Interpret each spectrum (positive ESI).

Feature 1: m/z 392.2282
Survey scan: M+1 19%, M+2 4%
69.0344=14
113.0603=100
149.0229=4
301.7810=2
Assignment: Ion C18H34NO8+, likely [M+NH4]+ of C18H30O8; structure open. It comes off at 8.5 min. CE 40.
Possible structures for C18H30O8 [M+NH4]+ (probability): C=C(C)C(=O)OCCOCCOCCOCCOCCOC(=O)C(=C)C, p=0.53; not listed, p=0.47
Annotated peaks: 113.0603: C6H9O2+; 69.0344: C4H5O+

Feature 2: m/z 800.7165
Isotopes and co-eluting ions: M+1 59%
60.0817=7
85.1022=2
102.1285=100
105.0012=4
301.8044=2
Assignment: No annotation. It comes off at 8.5 min. CE 40.

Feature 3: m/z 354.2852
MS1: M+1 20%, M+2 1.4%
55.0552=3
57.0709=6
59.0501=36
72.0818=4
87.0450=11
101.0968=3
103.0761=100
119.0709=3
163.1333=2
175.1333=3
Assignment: Ion C17H40NO6+, likely [M+NH4]+ of C17H36O6; structure open. Class: Organooxygen compounds. It comes off at 8.5 min. CE 40.
Possible structures for C17H36O6 [M+NH4]+ (probability): CCCCOCCOCCOCOCCOCCOCCCC, p=0.38; not listed, p=0.62
Annotated peaks: 103.0761: C5H11O2+; 87.0450: C4H7O2+; 59.0501: C3H7O+; 57.0709: C4H9+

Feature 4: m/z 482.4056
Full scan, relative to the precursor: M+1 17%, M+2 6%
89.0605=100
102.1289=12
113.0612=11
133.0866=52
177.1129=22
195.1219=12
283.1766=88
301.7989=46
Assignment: Ion C25H56NO7+, likely [M+NH4]+ of C25H52O7; structure open. Class: Organooxygen compounds. It comes off at 8.5 min. CE 40.
Possible structures for C25H52O7 [M+NH4]+ (probability): CCCCCCCCCCCCCOCCOCCOCCOCCOCCOCCO, p=0.28; CCCCCCCCCCCC(C)OCCOCCOCCOCCOCCOCCO (in silico), p=0.06; not listed, p=0.66
Annotated peaks: 283.1766: C12H27O7+; 113.0612: C6H9O2+

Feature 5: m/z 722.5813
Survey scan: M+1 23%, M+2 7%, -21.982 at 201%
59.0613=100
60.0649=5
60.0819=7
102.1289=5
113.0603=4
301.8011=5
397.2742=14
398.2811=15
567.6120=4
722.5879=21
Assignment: No annotation. It comes off at 8.5 min. CE 40.

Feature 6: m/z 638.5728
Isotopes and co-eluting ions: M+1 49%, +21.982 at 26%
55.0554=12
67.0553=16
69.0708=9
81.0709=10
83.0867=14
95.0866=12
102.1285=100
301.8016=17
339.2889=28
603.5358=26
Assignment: Composition C39H76NO5+; not identified further. Class: Glycerolipids. It comes off at 8.5 min. CE 40.
Annotated peaks: 95.0866: C7H11+; 83.0867: C6H11+; 81.0709: C6H9+; 69.0708: C5H9+; 67.0553: C5H7+; 55.0554: C4H7+

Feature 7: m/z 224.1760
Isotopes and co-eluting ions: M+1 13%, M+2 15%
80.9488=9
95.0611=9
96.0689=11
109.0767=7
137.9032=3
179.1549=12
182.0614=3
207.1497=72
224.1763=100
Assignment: Composition C12H22N3O+; not identified further. It comes off at 8.5 min. CE 40.
Annotated peaks: 224.1763: C12H22N3O+ (precursor); 207.1497: C12H19N2O+ loss of NH3; 179.1549: C11H19N2+ loss of CH3NO; 109.0767: C6H9N2+; 95.0611: C5H7N2+

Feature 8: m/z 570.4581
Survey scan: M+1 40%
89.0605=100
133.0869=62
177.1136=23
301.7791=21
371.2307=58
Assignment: Ion C29H64NO9+, likely [M+NH4]+ of C29H60O9; structure open. Class: Organooxygen compounds. It comes off at 8.5 min. CE 40.
Possible structures for C29H60O9 [M+NH4]+ (probability): CCCCCCCCCCCC(C)OCCOCCOCCOCCOCCOCCOCCOCCO, p=0.26; CCCCCCCCCCCCCOCCOCCOCCOCCOCCOCCOCCOCCO, p=0.14; CCCCCCCCCCC(CC)OCCOCCOCCOCCOCCOCCOCCOCCO (in silico), p=0.04; CCCCCCC(CCCCCC)OCCOCCOCCOCCOCCOCCOCCOCCO (in silico), p=0.03; not listed, p=0.53
Annotated peaks: 371.2307: C16H35O9+; 177.1136: C8H17O4+; 133.0869: C6H13O3+; 89.0605: C4H9O2+

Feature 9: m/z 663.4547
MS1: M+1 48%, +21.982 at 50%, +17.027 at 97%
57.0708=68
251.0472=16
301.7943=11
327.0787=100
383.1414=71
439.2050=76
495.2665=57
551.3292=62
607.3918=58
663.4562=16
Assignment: Not annotated. It comes off at 8.5 min. CE 40.

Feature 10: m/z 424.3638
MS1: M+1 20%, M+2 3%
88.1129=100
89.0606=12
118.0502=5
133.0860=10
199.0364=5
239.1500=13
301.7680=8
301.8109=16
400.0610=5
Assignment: Composition C22H50NO6+; not identified further. Class: Organooxygen compounds. It comes off at 8.5 min. CE 40.
Annotated peaks: 239.1500: C10H23O6+

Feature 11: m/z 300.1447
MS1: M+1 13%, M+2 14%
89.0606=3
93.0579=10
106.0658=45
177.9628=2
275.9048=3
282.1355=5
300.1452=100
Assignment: C14H22NO6+ fits the precursor and fragments; [M+H]+ of C14H21NO6. Structure not assigned. It comes off at 8.5 min. CE 40.
Annotated peaks: 300.1452: C14H22NO6+ (precursor); 282.1355: C14H20NO5+ loss of H2O; 106.0658: C7H8N+; 93.0579: C6H7N+•; 89.0606: C4H9O2+

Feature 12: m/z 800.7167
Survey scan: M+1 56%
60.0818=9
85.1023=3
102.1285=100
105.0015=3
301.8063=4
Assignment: Unknown. It comes off at 8.6 min. CE 40.

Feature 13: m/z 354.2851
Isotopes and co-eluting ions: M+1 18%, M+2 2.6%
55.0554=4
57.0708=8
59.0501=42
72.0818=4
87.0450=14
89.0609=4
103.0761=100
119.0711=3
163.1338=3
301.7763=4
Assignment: Ion C17H40NO6+, likely [M+NH4]+ of C17H36O6; structure open. Class: Organooxygen compounds. It comes off at 8.6 min. CE 40.
Possible structures for C17H36O6 [M+NH4]+ (probability): CCCCOCCOCCOCOCCOCCOCCCC, p=0.38; not listed, p=0.62
Annotated peaks: 103.0761: C5H11O2+; 87.0450: C4H7O2+; 59.0501: C3H7O+; 57.0708: C4H9+

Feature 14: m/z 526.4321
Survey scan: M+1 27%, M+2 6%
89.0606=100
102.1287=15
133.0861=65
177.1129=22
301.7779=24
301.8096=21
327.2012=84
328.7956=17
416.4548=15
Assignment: Ion C27H60NO8+, likely [M+NH4]+ of C27H56O8; structure open. Class: Organooxygen compounds. It comes off at 8.6 min. CE 40.
Possible structures for C27H56O8 [M+NH4]+ (probability): CCCCCCCCCCCCCOCCOCCOCCOCCOCCOCCOCCO, p=0.19; CCCCCCCCCCCC(C)OCCOCCOCCOCCOCCOCCOCCO (in silico), p=0.10; not listed, p=0.71

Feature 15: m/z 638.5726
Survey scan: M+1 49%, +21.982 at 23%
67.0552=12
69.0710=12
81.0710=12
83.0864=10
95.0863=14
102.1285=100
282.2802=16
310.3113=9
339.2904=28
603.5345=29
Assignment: Composition C39H76NO5+; not identified further. Class: Glycerolipids. It comes off at 8.6 min. CE 40.
Annotated peaks: 282.2802: C18H36NO+; 95.0863: C7H11+; 83.0864: C6H11+; 81.0710: C6H9+; 69.0710: C5H9+; 67.0552: C5H7+

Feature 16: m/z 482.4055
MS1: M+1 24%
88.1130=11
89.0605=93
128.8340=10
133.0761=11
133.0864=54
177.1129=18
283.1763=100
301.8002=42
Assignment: Ion C25H56NO7+, likely [M+NH4]+ of C25H52O7; structure open. Class: Organooxygen compounds. It comes off at 8.6 min. CE 40.
Possible structures for C25H52O7 [M+NH4]+ (probability): CCCCCCCCCCCCCOCCOCCOCCOCCOCCOCCO, p=0.28; CCCCCCCCCCCC(C)OCCOCCOCCOCCOCCOCCO (in silico), p=0.06; not listed, p=0.66
Annotated peaks: 283.1763: C12H27O7+

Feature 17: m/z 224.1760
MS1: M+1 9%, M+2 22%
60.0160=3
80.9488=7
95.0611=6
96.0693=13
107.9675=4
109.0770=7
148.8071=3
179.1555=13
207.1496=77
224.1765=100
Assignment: Composition C12H22N3O+; not identified further. It comes off at 8.6 min. CE 40.
Annotated peaks: 224.1765: C12H22N3O+ (precursor); 207.1496: C12H19N2O+ loss of NH3; 179.1555: C11H19N2+ loss of CH3NO; 109.0770: C6H9N2+; 95.0611: C5H7N2+

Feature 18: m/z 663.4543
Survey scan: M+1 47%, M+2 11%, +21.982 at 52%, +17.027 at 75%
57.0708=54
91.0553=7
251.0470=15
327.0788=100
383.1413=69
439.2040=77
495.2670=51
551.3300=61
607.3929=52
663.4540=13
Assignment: Not annotated. It comes off at 8.6 min. CE 40.

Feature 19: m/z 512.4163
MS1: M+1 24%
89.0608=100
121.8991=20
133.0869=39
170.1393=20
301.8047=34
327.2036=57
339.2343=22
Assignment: Ion C26H58NO8+, likely [M+NH4]+ of C26H54O8; structure open. Class: Organooxygen compounds. It comes off at 8.6 min. CE 40.
Possible structures for C26H54O8 [M+NH4]+ (probability): Dodecylheptaglycol, CCCCCCCCCCCCOCCOCCOCCOCCOCCOCCOCCO, p=0.30; CCCCCCCCCCC(C)OCCOCCOCCOCCOCCOCCOCCO (in silico), p=0.05; not listed, p=0.65
Annotated peaks: 327.2036: C14H31O8+; 133.0869: C6H13O3+; 89.0608: C4H9O2+

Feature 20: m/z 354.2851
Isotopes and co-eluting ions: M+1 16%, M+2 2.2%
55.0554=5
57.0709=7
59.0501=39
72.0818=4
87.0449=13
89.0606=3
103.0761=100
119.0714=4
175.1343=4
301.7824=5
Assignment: Ion C17H40NO6+, likely [M+NH4]+ of C17H36O6; structure open. Class: Organooxygen compounds. It comes off at 8.6 min. CE 40.
Possible structures for C17H36O6 [M+NH4]+ (probability): CCCCOCCOCCOCOCCOCCOCCCC, p=0.38; not listed, p=0.62
Annotated peaks: 175.1343: C9H19O3+; 119.0714: C5H11O3+; 103.0761: C5H11O2+; 87.0449: C4H7O2+; 59.0501: C3H7O+; 57.0709: C4H9+; 55.0554: C4H7+

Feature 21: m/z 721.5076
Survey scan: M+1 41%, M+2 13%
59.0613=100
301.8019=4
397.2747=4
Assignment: Not annotated. It comes off at 8.6 min. CE 40.

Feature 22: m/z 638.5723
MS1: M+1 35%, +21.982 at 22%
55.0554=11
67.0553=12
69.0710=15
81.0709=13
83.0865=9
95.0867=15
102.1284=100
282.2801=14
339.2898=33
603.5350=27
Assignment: Composition C39H76NO5+; not identified further. Class: Glycerolipids. It comes off at 8.7 min. CE 40.
Annotated peaks: 282.2801: C18H36NO+; 95.0867: C7H11+; 83.0865: C6H11+; 81.0709: C6H9+; 69.0710: C5H9+; 67.0553: C5H7+; 55.0554: C4H7+

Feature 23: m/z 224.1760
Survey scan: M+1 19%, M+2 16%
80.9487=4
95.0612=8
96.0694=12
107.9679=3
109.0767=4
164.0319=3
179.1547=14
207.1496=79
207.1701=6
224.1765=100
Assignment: Composition C12H22N3O+; not identified further. It comes off at 8.7 min. CE 40.
Annotated peaks: 224.1765: C12H22N3O+ (precursor); 207.1496: C12H19N2O+ loss of NH3; 179.1547: C11H19N2+ loss of CH3NO; 109.0767: C6H9N2+; 95.0612: C5H7N2+

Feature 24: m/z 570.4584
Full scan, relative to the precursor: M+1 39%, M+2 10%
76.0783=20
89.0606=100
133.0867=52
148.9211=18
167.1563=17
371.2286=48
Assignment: Ion C29H64NO9+, likely [M+NH4]+ of C29H60O9; structure open. Class: Organooxygen compounds. It comes off at 8.7 min. CE 40.
Possible structures for C29H60O9 [M+NH4]+ (probability): CCCCCCCCCCCC(C)OCCOCCOCCOCCOCCOCCOCCOCCO, p=0.26; CCCCCCCCCCCCCOCCOCCOCCOCCOCCOCCOCCOCCO, p=0.14; CCCCCCCCCCC(CC)OCCOCCOCCOCCOCCOCCOCCOCCO (in silico), p=0.04; CCCCCCC(CCCCCC)OCCOCCOCCOCCOCCOCCOCCOCCO (in silico), p=0.03; not listed, p=0.53
Annotated peaks: 133.0867: C6H13O3+; 89.0606: C4H9O2+

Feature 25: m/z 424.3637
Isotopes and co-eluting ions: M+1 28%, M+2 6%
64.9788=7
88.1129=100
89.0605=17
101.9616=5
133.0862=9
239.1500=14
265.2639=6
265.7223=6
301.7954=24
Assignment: Composition C22H50NO6+; not identified further. Class: Organooxygen compounds. It comes off at 8.7 min. CE 40.
Annotated peaks: 239.1500: C10H23O6+

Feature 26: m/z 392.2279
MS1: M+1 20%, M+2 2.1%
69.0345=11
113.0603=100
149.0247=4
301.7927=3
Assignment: Ion C18H34NO8+, likely [M+NH4]+ of C18H30O8; structure open. It comes off at 8.7 min. CE 40.
Possible structures for C18H30O8 [M+NH4]+ (probability): C=C(C)C(=O)OCCOCCOCCOCCOCCOC(=O)C(=C)C, p=0.53; not listed, p=0.47
Annotated peaks: 113.0603: C6H9O2+; 69.0345: C4H5O+

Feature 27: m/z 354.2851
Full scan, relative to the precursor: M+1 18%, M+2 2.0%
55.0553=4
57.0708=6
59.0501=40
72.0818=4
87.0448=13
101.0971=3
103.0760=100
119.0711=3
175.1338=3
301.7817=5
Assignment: Ion C17H40NO6+, likely [M+NH4]+ of C17H36O6; structure open. Class: Organooxygen compounds. It comes off at 8.7 min. CE 40.
Possible structures for C17H36O6 [M+NH4]+ (probability): CCCCOCCOCCOCOCCOCCOCCCC, p=0.38; not listed, p=0.62
Annotated peaks: 103.0760: C5H11O2+; 87.0448: C4H7O2+; 59.0501: C3H7O+; 57.0708: C4H9+; 55.0553: C4H7+

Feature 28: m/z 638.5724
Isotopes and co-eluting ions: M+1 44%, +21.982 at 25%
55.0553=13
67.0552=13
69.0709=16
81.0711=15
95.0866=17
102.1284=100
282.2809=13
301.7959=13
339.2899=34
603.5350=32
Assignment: Composition C39H76NO5+; not identified further. Class: Glycerolipids. It comes off at 8.7 min. CE 40.
Annotated peaks: 282.2809: C18H36NO+; 95.0866: C7H11+; 81.0711: C6H9+; 69.0709: C5H9+; 67.0552: C5H7+; 55.0553: C4H7+

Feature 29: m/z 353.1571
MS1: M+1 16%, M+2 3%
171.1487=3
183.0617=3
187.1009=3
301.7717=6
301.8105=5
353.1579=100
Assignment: No annotation. It comes off at 8.7 min. CE 40.

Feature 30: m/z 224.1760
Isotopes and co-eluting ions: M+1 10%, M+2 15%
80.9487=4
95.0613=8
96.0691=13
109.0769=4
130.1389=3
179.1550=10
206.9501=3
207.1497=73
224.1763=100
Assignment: Composition C12H22N3O+; not identified further. It comes off at 8.8 min. CE 40.
Annotated peaks: 224.1763: C12H22N3O+ (precursor); 207.1497: C12H19N2O+ loss of NH3; 179.1550: C11H19N2+ loss of CH3NO; 109.0769: C6H9N2+; 95.0613: C5H7N2+

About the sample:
MS platform: Thermo Q Exactive HF hybrid Orbitrap
Run type: blank
Dataset: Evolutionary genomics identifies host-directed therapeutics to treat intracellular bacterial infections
